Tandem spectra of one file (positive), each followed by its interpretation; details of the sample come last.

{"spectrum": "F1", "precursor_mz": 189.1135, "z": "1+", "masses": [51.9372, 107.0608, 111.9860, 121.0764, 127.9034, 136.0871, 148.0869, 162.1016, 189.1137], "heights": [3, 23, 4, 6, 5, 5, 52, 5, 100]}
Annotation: Ion formula C10H13N4+; adduct and structure open. Retention time: 464 s.
Peaks: 107.0608 = C6H7N2+ (C4H6N2 lost) | 121.0764 = C7H9N2+ (C3H4N2 lost) | 136.0871 = C7H10N3+ (C3H3N lost) | 148.0869 = C8H10N3+ (C2H3N lost) | 189.1137 = C10H13N4+ precursor

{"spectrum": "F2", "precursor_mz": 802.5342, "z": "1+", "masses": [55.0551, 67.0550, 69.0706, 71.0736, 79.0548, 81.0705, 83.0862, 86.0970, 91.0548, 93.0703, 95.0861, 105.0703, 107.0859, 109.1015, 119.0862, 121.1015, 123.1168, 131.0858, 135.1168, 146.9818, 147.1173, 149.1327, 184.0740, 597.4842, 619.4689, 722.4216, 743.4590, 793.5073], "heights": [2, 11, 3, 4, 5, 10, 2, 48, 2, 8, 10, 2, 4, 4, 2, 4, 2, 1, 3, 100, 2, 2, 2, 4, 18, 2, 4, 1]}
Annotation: [M+Na]+ of PC 36:5, C44H78NO8P. Retention time: 442 s.
Peaks: 67.0550 = C5H7+ | 79.0548 = C6H7+ | 81.0705 = C6H9+ | 86.0970 = C5H12N+ | 93.0703 = C7H9+ | 95.0861 = C7H11+ | 121.1015 = C9H13+ | 146.9818 = C2H5NaO4P+

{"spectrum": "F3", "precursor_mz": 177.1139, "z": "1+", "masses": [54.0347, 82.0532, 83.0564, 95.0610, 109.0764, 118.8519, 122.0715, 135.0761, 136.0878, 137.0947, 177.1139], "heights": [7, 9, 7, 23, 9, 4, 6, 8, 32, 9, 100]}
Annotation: Ion formula C9H13N4+; adduct and structure open. Likely class: Organonitrogen compounds. Retention time: 518 s.
Peaks: 54.0347 = C3H4N+ (C6H9N3 lost) | 95.0610 = C5H7N2+ (C4H6N2 lost) | 109.0764 = C6H9N2+ (C3H4N2 lost) | 122.0715 = C6H8N3+ (C3H5N lost) | 136.0878 = C7H10N3+ (C2H3N lost) | 137.0947 = C7H11N3+• | 177.1139 = C9H13N4+ precursor

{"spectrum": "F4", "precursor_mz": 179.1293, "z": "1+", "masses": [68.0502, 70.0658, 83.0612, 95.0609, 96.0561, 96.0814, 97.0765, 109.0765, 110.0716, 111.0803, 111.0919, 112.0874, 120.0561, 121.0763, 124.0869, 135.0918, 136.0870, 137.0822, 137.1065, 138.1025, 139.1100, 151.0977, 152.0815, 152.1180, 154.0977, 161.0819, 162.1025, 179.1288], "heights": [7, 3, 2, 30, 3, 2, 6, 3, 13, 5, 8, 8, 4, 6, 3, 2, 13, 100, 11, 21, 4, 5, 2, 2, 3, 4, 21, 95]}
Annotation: Ion formula C9H15N4+; adduct and structure open. Retention time: 614 s.
Peaks: 68.0502 = C4H6N+ (C5H9N3 lost) | 95.0609 = C5H7N2+ (C4H8N2 lost) | 97.0765 = C5H9N2+ (C4H6N2 lost) | 110.0716 = C5H8N3+ (C4H7N lost) | 111.0919 = C6H11N2+ (C3H4N2 lost) | 112.0874 = C5H10N3+ (C4H5N lost) | 120.0561 = C6H6N3+ (C3H9N lost) | 121.0763 = C7H9N2+ (C2H6N2 lost) | 136.0870 = C7H10N3+ (C2H5N lost) | 137.0822 = C6H9N4+ (C3H6 lost) | 138.1025 = C7H12N3+ (C2H3N lost) | 151.0977 = C7H11N4+ (C2H4 lost) | 162.1025 = C9H12N3+ (NH3 lost) | 179.1288 = C9H15N4+ precursor

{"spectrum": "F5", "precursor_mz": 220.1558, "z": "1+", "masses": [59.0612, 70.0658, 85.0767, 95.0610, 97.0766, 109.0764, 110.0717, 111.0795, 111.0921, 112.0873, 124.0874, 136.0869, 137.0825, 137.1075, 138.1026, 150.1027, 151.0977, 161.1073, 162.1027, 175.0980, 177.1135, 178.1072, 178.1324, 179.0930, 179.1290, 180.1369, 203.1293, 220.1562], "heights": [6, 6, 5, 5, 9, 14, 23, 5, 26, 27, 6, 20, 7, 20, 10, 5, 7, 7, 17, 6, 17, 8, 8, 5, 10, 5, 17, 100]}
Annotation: Ion formula C11H18N5+; adduct and structure open. Another ion of the same compound would help confirm this. Retention time: 614 s.
Peaks: 59.0612 = C2H7N2+ (C9H11N3 lost) | 70.0658 = C4H8N+ (C7H10N4 lost) | 85.0767 = C4H9N2+ (C7H9N3 lost) | 95.0610 = C5H7N2+ (C6H11N3 lost) | 97.0766 = C5H9N2+ (C6H9N3 lost) | 109.0764 = C6H9N2+ (C5H9N3 lost) | 110.0717 = C5H8N3+ (C6H10N2 lost) | 111.0921 = C6H11N2+ (C5H7N3 lost) | 112.0873 = C5H10N3+ (C6H8N2 lost) | 124.0874 = C6H10N3+ (C5H8N2 lost) | 136.0869 = C7H10N3+ (C4H8N2 lost) | 137.0825 = C6H9N4+ (C5H9N lost) | 137.1075 = C8H13N2+ (C3H5N3 lost) | 138.1026 = C7H12N3+ (C4H6N2 lost) | 150.1027 = C8H12N3+ (C3H6N2 lost) | 151.0977 = C7H11N4+ (C4H7N lost) | 161.1073 = C10H13N2+ (CH5N3 lost) | 162.1027 = C9H12N3+ (C2H6N2 lost) | 175.0980 = C9H11N4+ (C2H7N lost) | 179.1290 = C9H15N4+ (C2H3N lost) | 180.1369 = C9H16N4+• | 203.1293 = C11H15N4+ (NH3 lost) | 220.1562 = C11H18N5+ precursor

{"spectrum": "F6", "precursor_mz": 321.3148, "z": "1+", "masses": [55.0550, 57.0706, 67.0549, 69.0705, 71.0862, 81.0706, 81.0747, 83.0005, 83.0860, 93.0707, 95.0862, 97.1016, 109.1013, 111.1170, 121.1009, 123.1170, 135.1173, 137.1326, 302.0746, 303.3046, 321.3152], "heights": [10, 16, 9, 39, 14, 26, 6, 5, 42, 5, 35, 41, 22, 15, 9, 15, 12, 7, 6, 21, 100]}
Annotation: Ion formula C22H41O+; adduct and structure open. Likely class: Fatty Acyls. Retention time: 442 s.
Peaks: 55.0550 = C4H7+ | 57.0706 = C4H9+ | 67.0549 = C5H7+ | 69.0705 = C5H9+ | 71.0862 = C5H11+ | 81.0706 = C6H9+ | 83.0860 = C6H11+ | 93.0707 = C7H9+ | 95.0862 = C7H11+ | 97.1016 = C7H13+ | 109.1013 = C8H13+ | 111.1170 = C8H15+ | 121.1009 = C9H13+ | 123.1170 = C9H15+ (C13H26O lost) | 135.1173 = C10H15+ (C12H26O lost) | 137.1326 = C10H17+ (C12H24O lost) | 303.3046 = C22H39+ (H2O lost) | 321.3152 = C22H41O+ precursor

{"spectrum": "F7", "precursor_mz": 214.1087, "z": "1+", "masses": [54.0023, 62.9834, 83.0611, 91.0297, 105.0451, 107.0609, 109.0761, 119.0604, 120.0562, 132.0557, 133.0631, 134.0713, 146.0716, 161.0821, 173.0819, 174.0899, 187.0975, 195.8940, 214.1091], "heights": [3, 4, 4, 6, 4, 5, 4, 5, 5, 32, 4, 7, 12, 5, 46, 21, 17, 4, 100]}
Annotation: Ion formula C11H12N5+; adduct and structure open. Retention time: 602 s.
Peaks: 83.0611 = C4H7N2+ (C7H5N3 lost) | 91.0297 = C5H3N2+ (C6H9N3 lost) | 105.0451 = C6H5N2+ (C5H7N3 lost) | 107.0609 = C6H7N2+ (C5H5N3 lost) | 109.0761 = C6H9N2+ (C5H3N3 lost) | 119.0604 = C7H7N2+ (C4H5N3 lost) | 120.0562 = C6H6N3+ (C5H6N2 lost) | 132.0557 = C7H6N3+ (C4H6N2 lost) | 134.0713 = C7H8N3+ (C4H4N2 lost) | 146.0716 = C8H8N3+ (C3H4N2 lost) | 161.0821 = C8H9N4+ (C3H3N lost) | 173.0819 = C9H9N4+ (C2H3N lost) | 174.0899 = C9H10N4+• | 187.0975 = C10H11N4+ (HCN lost) | 214.1091 = C11H12N5+ precursor

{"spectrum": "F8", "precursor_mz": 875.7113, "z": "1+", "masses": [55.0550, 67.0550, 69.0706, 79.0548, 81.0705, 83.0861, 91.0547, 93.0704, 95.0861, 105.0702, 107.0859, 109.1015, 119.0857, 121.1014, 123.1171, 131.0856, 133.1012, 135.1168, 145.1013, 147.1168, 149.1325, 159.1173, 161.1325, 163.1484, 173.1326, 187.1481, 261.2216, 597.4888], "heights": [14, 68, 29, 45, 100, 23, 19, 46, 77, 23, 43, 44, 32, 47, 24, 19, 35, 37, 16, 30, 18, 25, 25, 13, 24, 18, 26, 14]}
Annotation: Ion C57H95O6+, likely [M+H]+ of C57H94O6; structure open. Likely class: Glycerolipids. Retention time: 454 s.
Peaks: 55.0550 = C4H7+ | 67.0550 = C5H7+ | 69.0706 = C5H9+ | 79.0548 = C6H7+ | 81.0705 = C6H9+ | 83.0861 = C6H11+ | 91.0547 = C7H7+ | 93.0704 = C7H9+ | 95.0861 = C7H11+ | 105.0702 = C8H9+ | 107.0859 = C8H11+ | 109.1015 = C8H13+ | 119.0857 = C9H11+ | 121.1014 = C9H13+ | 123.1171 = C9H15+ | 131.0856 = C10H11+ | 133.1012 = C10H13+ | 135.1168 = C10H15+ | 145.1013 = C11H13+ | 147.1168 = C11H15+ | 149.1325 = C11H17+ | 159.1173 = C12H15+ | 161.1325 = C12H17+ | 163.1484 = C12H19+ | 173.1326 = C13H17+ | 187.1481 = C14H19+ | 261.2216 = C18H29O+ | 597.4888 = C39H65O4+

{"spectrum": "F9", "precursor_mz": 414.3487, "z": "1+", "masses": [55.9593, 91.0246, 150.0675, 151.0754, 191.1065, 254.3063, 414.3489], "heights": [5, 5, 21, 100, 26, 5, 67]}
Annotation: Not annotated. Retention time: 463 s.

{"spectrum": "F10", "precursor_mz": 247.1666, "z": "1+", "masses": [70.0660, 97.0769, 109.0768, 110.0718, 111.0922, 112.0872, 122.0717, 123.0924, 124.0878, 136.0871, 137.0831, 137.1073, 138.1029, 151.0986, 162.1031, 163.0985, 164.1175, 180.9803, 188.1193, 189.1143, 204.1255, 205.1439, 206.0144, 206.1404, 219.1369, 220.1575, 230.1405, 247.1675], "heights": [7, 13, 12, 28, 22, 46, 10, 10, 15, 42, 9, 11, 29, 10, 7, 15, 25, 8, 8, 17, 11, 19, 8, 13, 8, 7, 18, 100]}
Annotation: Ion formula C12H19N6+; adduct and structure open. Another ion of the same compound would help confirm this. Retention time: 614 s.
Peaks: 70.0660 = C4H8N+ (C8H11N5 lost) | 97.0769 = C5H9N2+ (C7H10N4 lost) | 109.0768 = C6H9N2+ (C6H10N4 lost) | 110.0718 = C5H8N3+ (C7H11N3 lost) | 111.0922 = C6H11N2+ (C6H8N4 lost) | 112.0872 = C5H10N3+ (C7H9N3 lost) | 122.0717 = C6H8N3+ (C6H11N3 lost) | 123.0924 = C7H11N2+ (C5H8N4 lost) | 124.0878 = C6H10N3+ (C6H9N3 lost) | 136.0871 = C7H10N3+ (C5H9N3 lost) | 137.0831 = C6H9N4+ (C6H10N2 lost) | 137.1073 = C8H13N2+ (C4H6N4 lost) | 138.1029 = C7H12N3+ (C5H7N3 lost) | 151.0986 = C7H11N4+ (C5H8N2 lost) | 162.1031 = C9H12N3+ (C3H7N3 lost) | 163.0985 = C8H11N4+ (C4H8N2 lost) | 188.1193 = C11H14N3+ (CH5N3 lost) | 189.1143 = C10H13N4+ (C2H6N2 lost) | 204.1255 = C10H14N5+ (C2H5N lost) | 206.1404 = C10H16N5+ (C2H3N lost) | 230.1405 = C12H16N5+ (NH3 lost) | 247.1675 = C12H19N6+ precursor

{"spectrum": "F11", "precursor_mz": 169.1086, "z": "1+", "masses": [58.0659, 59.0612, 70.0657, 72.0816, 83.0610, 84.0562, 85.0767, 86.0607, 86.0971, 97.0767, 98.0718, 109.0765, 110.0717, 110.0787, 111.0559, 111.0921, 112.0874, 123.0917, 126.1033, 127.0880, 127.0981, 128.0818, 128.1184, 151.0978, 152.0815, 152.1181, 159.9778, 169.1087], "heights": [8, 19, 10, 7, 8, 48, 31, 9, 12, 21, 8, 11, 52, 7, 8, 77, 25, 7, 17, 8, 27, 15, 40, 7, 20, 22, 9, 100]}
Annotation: Ion formula C7H13N4O+; adduct and structure open. Retention time: 615 s.
Peaks: 58.0659 = C3H8N+ (C4H5N3O lost) | 59.0612 = C2H7N2+ (C5H6N2O lost) | 70.0657 = C4H8N+ (C3H5N3O lost) | 72.0816 = C4H10N+ (C3H3N3O lost) | 83.0610 = C4H7N2+ (C3H6N2O lost) | 84.0562 = C3H6N3+ (C4H7NO lost) | 85.0767 = C4H9N2+ (C3H4N2O lost) | 86.0971 = C5H12N+ (C2HN3O lost) | 97.0767 = C5H9N2+ (C2H4N2O lost) | 98.0718 = C4H8N3+ (C3H5NO lost) | 109.0765 = C6H9N2+ (CH4N2O lost) | 110.0717 = C5H8N3+ (C2H5NO lost) | 111.0559 = C5H7N2O+ (C2H6N2 lost) | 111.0921 = C6H11N2+ (CH2N2O lost) | 112.0874 = C5H10N3+ (C2H3NO lost) | 126.1033 = C6H12N3+ (HNCO lost) | 127.0981 = C5H11N4+ (C2H2O lost) | 128.0818 = C5H10N3O+ (C2H3N lost) | 151.0978 = C7H11N4+ (H2O lost) | 152.0815 = C7H10N3O+ (NH3 lost) | 169.1087 = C7H13N4O+ precursor

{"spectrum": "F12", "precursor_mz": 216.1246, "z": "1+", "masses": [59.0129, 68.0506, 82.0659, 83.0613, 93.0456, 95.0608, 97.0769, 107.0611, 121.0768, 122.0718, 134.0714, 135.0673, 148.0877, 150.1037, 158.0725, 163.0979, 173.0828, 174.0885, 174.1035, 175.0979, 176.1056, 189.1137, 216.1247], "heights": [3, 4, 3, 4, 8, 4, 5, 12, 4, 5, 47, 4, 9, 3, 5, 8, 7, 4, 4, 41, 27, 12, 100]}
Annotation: Ion formula C11H14N5+; adduct and structure open. Retention time: 601 s.
Peaks: 68.0506 = C4H6N+ (C7H8N4 lost) | 82.0659 = C5H8N+ (C6H6N4 lost) | 83.0613 = C4H7N2+ (C7H7N3 lost) | 93.0456 = C5H5N2+ (C6H9N3 lost) | 95.0608 = C5H7N2+ (C6H7N3 lost) | 97.0769 = C5H9N2+ (C6H5N3 lost) | 107.0611 = C6H7N2+ (C5H7N3 lost) | 121.0768 = C7H9N2+ (C4H5N3 lost) | 122.0718 = C6H8N3+ (C5H6N2 lost) | 134.0714 = C7H8N3+ (C4H6N2 lost) | 135.0673 = C6H7N4+ (C5H7N lost) | 148.0877 = C8H10N3+ (C3H4N2 lost) | 150.1037 = C8H12N3+ (C3H2N2 lost) | 158.0725 = C9H8N3+ (C2H6N2 lost) | 163.0979 = C8H11N4+ (C3H3N lost) | 173.0828 = C9H9N4+ (C2H5N lost) | 174.1035 = C10H12N3+ (CH2N2 lost) | 175.0979 = C9H11N4+ (C2H3N lost) | 176.1056 = C9H12N4+• | 189.1137 = C10H13N4+ (HCN lost) | 216.1247 = C11H14N5+ precursor

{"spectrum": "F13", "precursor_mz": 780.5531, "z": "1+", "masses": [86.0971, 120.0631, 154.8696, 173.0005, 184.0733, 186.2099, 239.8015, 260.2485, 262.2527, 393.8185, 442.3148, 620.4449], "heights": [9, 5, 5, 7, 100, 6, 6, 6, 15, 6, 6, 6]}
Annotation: Fragments are those of a phosphatidylcholine. Mass fits PC 36:5, C44H78NO8P, as [M+H]+. Retention time: 529 s.
Peaks: 86.0971 = C5H12N+ | 173.0005 = C6H6O4P+ | 184.0733 = C5H15NO4P+ | 262.2527 = C18H32N+ | 620.4449 = C36H63NO5P+ (C8H16O3 lost)

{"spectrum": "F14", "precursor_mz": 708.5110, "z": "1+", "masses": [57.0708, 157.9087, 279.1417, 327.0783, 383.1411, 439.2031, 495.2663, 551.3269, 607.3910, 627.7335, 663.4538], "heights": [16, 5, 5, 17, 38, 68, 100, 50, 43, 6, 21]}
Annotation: Not annotated. Retention time: 506 s.

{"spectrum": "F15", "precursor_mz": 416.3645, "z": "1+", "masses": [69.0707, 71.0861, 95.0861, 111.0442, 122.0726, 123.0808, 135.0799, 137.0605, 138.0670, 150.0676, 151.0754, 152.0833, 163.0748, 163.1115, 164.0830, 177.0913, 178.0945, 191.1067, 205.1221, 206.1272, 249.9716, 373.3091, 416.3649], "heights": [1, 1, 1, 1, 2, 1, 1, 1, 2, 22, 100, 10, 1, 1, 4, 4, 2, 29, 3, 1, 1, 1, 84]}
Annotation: No annotation. Retention time: 478 s.

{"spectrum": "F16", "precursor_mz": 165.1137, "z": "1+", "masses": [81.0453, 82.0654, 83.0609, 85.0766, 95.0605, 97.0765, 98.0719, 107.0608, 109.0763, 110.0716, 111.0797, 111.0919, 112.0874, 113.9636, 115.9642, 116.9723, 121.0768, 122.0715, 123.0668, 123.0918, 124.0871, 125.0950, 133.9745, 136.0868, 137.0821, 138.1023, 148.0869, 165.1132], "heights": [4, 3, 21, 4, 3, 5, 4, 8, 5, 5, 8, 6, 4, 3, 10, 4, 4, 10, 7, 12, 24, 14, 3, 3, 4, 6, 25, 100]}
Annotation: Ion formula probably C8H13N4+. Retention time: 614 s.
Peaks: 81.0453 = C4H5N2+ (C4H8N2 lost) | 82.0654 = C5H8N+ (C3H5N3 lost) | 83.0609 = C4H7N2+ (C4H6N2 lost) | 85.0766 = C4H9N2+ (C4H4N2 lost) | 95.0605 = C5H7N2+ (C3H6N2 lost) | 97.0765 = C5H9N2+ (C3H4N2 lost) | 98.0719 = C4H8N3+ (C4H5N lost) | 107.0608 = C6H7N2+ (C2H6N2 lost) | 109.0763 = C6H9N2+ (C2H4N2 lost) | 110.0716 = C5H8N3+ (C3H5N lost) | 111.0919 = C6H11N2+ (C2H2N2 lost) | 112.0874 = C5H10N3+ (C3H3N lost) | 121.0768 = C7H9N2+ (CH4N2 lost) | 122.0715 = C6H8N3+ (C2H5N lost) | 123.0668 = C5H7N4+ (C3H6 lost) | 123.0918 = C7H11N2+ (CH2N2 lost) | 124.0871 = C6H10N3+ (C2H3N lost) | 136.0868 = C7H10N3+ (CH3N lost) | 137.0821 = C6H9N4+ (C2H4 lost) | 138.1023 = C7H12N3+ (HCN lost) | 148.0869 = C8H10N3+ (NH3 lost) | 165.1132 = C8H13N4+ precursor

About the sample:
Species named by the depositors: Homo sapiens
MS platform: Q Exactive
This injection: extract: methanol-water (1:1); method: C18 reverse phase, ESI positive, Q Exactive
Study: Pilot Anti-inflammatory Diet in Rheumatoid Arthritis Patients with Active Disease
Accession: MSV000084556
